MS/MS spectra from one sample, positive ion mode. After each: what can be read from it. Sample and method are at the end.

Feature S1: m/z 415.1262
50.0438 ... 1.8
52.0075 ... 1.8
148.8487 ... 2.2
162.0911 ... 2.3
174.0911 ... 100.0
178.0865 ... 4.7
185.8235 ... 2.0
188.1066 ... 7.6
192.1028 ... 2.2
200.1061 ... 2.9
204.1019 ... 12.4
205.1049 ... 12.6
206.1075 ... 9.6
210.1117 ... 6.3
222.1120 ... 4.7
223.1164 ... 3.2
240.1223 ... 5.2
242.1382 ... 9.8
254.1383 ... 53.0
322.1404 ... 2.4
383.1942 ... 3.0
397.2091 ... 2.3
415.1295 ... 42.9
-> No annotation. Elutes at 2.0 min.

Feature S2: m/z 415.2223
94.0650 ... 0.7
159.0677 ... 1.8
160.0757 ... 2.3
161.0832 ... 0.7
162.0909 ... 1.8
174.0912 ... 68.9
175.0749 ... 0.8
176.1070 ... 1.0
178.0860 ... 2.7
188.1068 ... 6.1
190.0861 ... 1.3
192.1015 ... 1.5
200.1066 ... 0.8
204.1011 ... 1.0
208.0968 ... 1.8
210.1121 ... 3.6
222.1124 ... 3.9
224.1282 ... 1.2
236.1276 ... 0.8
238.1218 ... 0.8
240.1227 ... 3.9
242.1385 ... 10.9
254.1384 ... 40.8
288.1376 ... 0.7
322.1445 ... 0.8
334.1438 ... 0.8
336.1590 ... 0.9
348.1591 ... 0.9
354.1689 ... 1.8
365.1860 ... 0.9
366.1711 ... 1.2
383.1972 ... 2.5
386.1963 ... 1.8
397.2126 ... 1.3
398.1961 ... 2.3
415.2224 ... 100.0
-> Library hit: Methyle reserpate; C23H30N2O5; [M+H]+; COC(=O)C1C2CC3c4[nH]c5cc(OC)ccc5c4CCN3CC2CC(O)C1OC. Belongs to Alkaloids and derivatives / Yohimbine alkaloids. Elutes at 2.0 min.
Peaks:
  415.2224 = C23H31N2O5+ (precursor)
  398.1961 = C23H28NO5+
  386.1963 = C22H28NO5+
  383.1972 = C22H27N2O4+
  365.1860 = C22H25N2O3+
  354.1689 = C21H24NO4+
  336.1590 = C21H22NO3+
  322.1445 = C20H20NO3+
  254.1384 = C13H20NO4+
  242.1385 = C12H20NO4+
  240.1227 = C12H18NO4+
  238.1218 = C16H16NO+
  236.1276 = C13H18NO3+
  224.1282 = C12H18NO3+
  222.1124 = C12H16NO3+
  210.1121 = C11H16NO3+
  208.0968 = C11H14NO3+
  200.1066 = C13H14NO+
  192.1015 = C11H14NO2+
  190.0861 = C11H12NO2+
  188.1068 = C12H14NO+
  178.0860 = C10H12NO2+
  174.0912 = C11H12NO+
  162.0909 = C10H12NO+
  160.0757 = C10H10NO+

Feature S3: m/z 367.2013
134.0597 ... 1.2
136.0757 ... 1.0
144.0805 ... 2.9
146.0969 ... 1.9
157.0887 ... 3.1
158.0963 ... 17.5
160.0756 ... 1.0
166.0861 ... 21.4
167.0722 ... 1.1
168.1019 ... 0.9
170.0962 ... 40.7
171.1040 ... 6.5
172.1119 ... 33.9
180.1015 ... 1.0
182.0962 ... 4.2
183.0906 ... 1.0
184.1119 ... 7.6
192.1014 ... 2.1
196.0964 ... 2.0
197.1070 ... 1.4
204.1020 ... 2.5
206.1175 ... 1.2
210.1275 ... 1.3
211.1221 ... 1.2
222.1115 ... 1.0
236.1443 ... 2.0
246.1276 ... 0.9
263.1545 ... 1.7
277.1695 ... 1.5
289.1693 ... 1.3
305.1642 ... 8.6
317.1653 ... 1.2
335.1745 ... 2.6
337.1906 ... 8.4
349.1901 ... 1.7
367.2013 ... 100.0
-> [M+H]+, C22H26N2O3, CC=C1CN2C3CC1C(CO)(C(=O)OC)C2Cc1c3n(C)c2ccccc12, Voachalotine [level 2] A positional isomer or stereoisomer could give the same spectrum. Class: Alkaloids and derivatives / Macroline alkaloids. Elutes at 2.0 min.
Peaks:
  367.2013 = C22H27N2O3+ (precursor)
  337.1906 = C21H25N2O2+
  305.1642 = C20H21N2O+
  277.1695 = C19H21N2+
  263.1545 = C18H19N2+
  246.1276 = C18H16N+
  210.1275 = C15H16N+
  206.1175 = C12H16NO2+
  197.1070 = C13H13N2+
  196.0964 = C10H14NO3+
  192.1014 = C11H14NO2+
  184.1119 = C13H14N+
  182.0962 = C13H12N+
  180.1015 = C10H14NO2+
  172.1119 = C12H14N+
  171.1040 = C12H13N+•
  170.0962 = C12H12N+
  166.0861 = C9H12NO2+
  160.0756 = C10H10NO+
  158.0963 = C11H12N+
  146.0969 = C10H12N+
  144.0805 = C10H10N+
  136.0757 = C8H10NO+
  134.0597 = C8H8NO+

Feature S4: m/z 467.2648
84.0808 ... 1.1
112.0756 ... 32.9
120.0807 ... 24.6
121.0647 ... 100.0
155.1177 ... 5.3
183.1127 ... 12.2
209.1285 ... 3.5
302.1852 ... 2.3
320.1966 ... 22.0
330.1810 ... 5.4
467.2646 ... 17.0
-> [M+H]+ of C26H34N4O4; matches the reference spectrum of COc1ccc(CNC(=O)C(C)NC(=O)C2CCN(C(=O)C(N)Cc3ccccc3)CC2)cc1. A positional isomer or stereoisomer could give the same spectrum. Belongs to Organic acids and derivatives / Carboxylic acids and derivatives. Elutes at 2.0 min.
Peaks:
  467.2646 = C26H35N4O4+ (precursor)
  330.1810 = C18H24N3O3+ (piece *C(=O)C(C)NC(=O)C1CCN(C(=O)C(N)Cc2ccccc2)CC1)
  320.1966 = C17H26N3O3+ (piece *N1CCC(C(=O)NC(C)C(=O)NCc2ccc(OC)cc2)CC1)
  302.1852 = C17H24N3O2+ (piece *C(C)NC(=O)C1CCN(C(=O)C(N)Cc2ccccc2)CC1)
  209.1285 = C11H17N2O2+ (piece *NC(C)C(=O)NCc1ccc(OC)cc1)
  183.1127 = C9H15N2O2+
  155.1177 = C8H15N2O+
  121.0647 = C8H9O+ methoxybenzyl
  120.0807 = C8H10N+ phenylalanine immonium
  112.0756 = C6H10NO+

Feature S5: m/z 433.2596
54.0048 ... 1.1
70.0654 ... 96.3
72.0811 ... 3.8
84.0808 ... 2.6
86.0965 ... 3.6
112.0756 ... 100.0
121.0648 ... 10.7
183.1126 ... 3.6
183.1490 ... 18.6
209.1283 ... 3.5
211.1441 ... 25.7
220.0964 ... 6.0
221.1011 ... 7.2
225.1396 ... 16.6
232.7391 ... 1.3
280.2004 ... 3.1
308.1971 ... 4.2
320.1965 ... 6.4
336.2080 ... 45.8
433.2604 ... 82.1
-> Level 3: C23H33FN4O3 | [M+H]+ | CC(C)C(NC(=O)C1CCN(C(=O)C2CCCN2)CC1)C(=O)NCc1ccc(F)cc1 or isomer. Elutes at 2.0 min.
Peaks:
  433.2604 = C23H34FN4O3+ (precursor)
  336.2080 = C18H27FN3O2+
  308.1971 = C16H26N3O3+
  225.1396 = C12H18FN2O+
  183.1490 = C10H19N2O+
  112.0756 = C6H10NO+

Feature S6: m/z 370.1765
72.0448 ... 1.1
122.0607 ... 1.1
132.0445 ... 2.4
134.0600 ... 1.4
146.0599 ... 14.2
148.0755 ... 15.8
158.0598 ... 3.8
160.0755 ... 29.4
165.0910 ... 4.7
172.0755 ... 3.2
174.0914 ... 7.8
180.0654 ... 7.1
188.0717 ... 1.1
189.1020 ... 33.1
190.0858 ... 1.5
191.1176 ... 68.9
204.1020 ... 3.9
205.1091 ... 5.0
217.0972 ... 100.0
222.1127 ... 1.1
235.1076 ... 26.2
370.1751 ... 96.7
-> Level 3: C20H23N3O4 | [M+H]+ | C(=O)(Nc1ccc(OC)cc1OC)N1CC2CC(C1)c1cccc(=O)n1C2 or isomer The isomer COc1ccc(OC)c(NC(=O)N2CC3CC(C2)c2cccc(=O)n2C3)c1 fits about as well. (Alkaloids and derivatives / Lupin alkaloids). Elutes at 2.1 min.
Peaks:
  370.1751 = C20H24N3O4+ (precursor)
  235.1076 = C12H15N2O3+
  217.0972 = C12H13N2O2+
  191.1176 = C11H15N2O+
  189.1020 = C11H13N2O+
  180.0654 = C9H10NO3+
  174.0914 = C11H12NO+
  172.0755 = C11H10NO+
  160.0755 = C10H10NO+
  158.0598 = C10H8NO+
  148.0755 = C9H10NO+
  146.0599 = C9H8NO+
  134.0600 = C8H8NO+
  132.0445 = C8H6NO+
  122.0607 = C7H8NO+

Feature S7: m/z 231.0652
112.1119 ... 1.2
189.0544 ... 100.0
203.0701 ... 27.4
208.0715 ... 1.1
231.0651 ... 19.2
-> Ion formula C13H11O4+; adduct and structure open. (p = 0.99). Elutes at 2.1 min.
Peaks:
  231.0651 = C13H11O4+ (precursor)
  203.0701 = C12H11O3+
  189.0544 = C11H9O3+

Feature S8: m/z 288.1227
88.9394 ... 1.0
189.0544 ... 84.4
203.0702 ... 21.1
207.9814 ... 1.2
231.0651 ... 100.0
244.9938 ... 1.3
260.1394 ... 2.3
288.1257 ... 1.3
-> Ion formula C16H18NO4+; adduct and structure open. Likely class: Coumarins and derivatives. (p = 1.00). Elutes at 2.1 min.
Peaks:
  288.1257 = C16H18NO4+ (precursor)
  231.0651 = C13H11O4+
  203.0702 = C12H11O3+
  189.0544 = C11H9O3+

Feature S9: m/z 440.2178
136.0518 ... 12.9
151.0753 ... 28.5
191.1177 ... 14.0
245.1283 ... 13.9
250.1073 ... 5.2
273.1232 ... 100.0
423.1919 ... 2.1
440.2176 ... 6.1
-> [M+H]+ of C24H29N3O5; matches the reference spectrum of COc1cccc(CNC(=O)CCC(=O)N2CC3CC(C2)c2cccc(=O)n2C3)c1OC. Class: Alkaloids and derivatives > Lupin alkaloids. Elutes at 2.1 min.
Peaks:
  440.2176 = C24H30N3O5+ (precursor)
  423.1919 = C24H27N2O5+
  273.1232 = C15H17N2O3+ (piece *C(=O)CCC(=O)N1CC2CC(C1)c1cccc(=O)n1C2)
  250.1073 = C13H16NO4+ (piece *C(=O)CCC(=O)NCc1cccc(OC)c1OC)
  245.1283 = C14H17N2O2+ (piece *CCC(=O)N1CC2CC(C1)c1cccc(=O)n1C2)
  191.1177 = C11H15N2O+ (piece *N1CC2CC(C1)c1cccc(=O)n1C2)
  151.0753 = C9H11O2+ (piece *Cc1cccc(OC)c1OC)
  136.0518 = C8H8O2+•

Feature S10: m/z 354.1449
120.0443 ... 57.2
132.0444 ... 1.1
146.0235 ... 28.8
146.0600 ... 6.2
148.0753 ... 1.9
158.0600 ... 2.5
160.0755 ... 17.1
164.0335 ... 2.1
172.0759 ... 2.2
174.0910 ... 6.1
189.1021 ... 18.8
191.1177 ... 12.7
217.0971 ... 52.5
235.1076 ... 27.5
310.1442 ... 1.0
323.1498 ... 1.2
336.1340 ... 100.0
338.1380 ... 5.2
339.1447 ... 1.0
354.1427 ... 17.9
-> C19H19N3O4, [M+H]+: 2-{[(1S,9S)-6-oxo-7,11-diazatricyclo[7.3.1.0,2,7]trideca-2,4-diene-11-carbonyl]amino}benzoic acid or an isomer (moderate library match). c1(C(=O)O)ccccc1NC(=O)N1CC2CC(C1)c1cccc(=O)n1C2 The isomer O=C(O)c1cccc(NC(=O)N2CC3CC(C2)c2cccc(=O)n2C3)c1 fits about as well. Compound class: Lupin alkaloids. Elutes at 2.2 min.
Peaks:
  354.1427 = C19H20N3O4+ (precursor)
  336.1340 = C19H18N3O3+
  235.1076 = C12H15N2O3+
  217.0971 = C12H13N2O2+
  191.1177 = C11H15N2O+
  189.1021 = C11H13N2O+
  174.0910 = C11H12NO+
  172.0759 = C11H10NO+
  160.0755 = C10H10NO+
  158.0600 = C10H8NO+
  148.0753 = C9H10NO+
  146.0600 = C9H8NO+
  132.0444 = C8H6NO+
  120.0443 = C7H6NO+

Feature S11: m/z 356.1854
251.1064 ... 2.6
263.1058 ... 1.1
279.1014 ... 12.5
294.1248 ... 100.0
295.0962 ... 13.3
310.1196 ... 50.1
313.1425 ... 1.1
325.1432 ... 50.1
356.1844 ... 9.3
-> Level 2: Glaucine | C21H25NO4 | [M+H]+ | c1c2c3c(c(OC)c1OC)-c1cc(OC)c(OC)cc1CC3N(C)CC2. (Aporphines). Elutes at 2.2 min.
Peaks:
  356.1844 = C21H26NO4+ (precursor)
  325.1432 = C20H21O4+
  310.1196 = C19H18O4+•
  294.1248 = C19H18O3+•
  279.1014 = C18H15O3+
  263.1058 = C18H15O2+
  251.1064 = C17H15O2+

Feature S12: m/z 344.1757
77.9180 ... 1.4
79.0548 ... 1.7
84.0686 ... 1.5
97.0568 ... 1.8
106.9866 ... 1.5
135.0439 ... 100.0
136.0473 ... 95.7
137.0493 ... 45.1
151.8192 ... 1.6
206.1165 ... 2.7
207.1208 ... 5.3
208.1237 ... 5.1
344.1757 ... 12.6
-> No confident match or formula. Elutes at 2.2 min.

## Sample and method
Acquired on: Q Exactive
Preparation in this study: Natural product library mixture, with and without UV exposure, analysed by LC-MS on a Q Exactive.
Run details: material: natural products mixture; treatment: no UV (control)
Data set: NIH Natural products mixture exposed to UV light
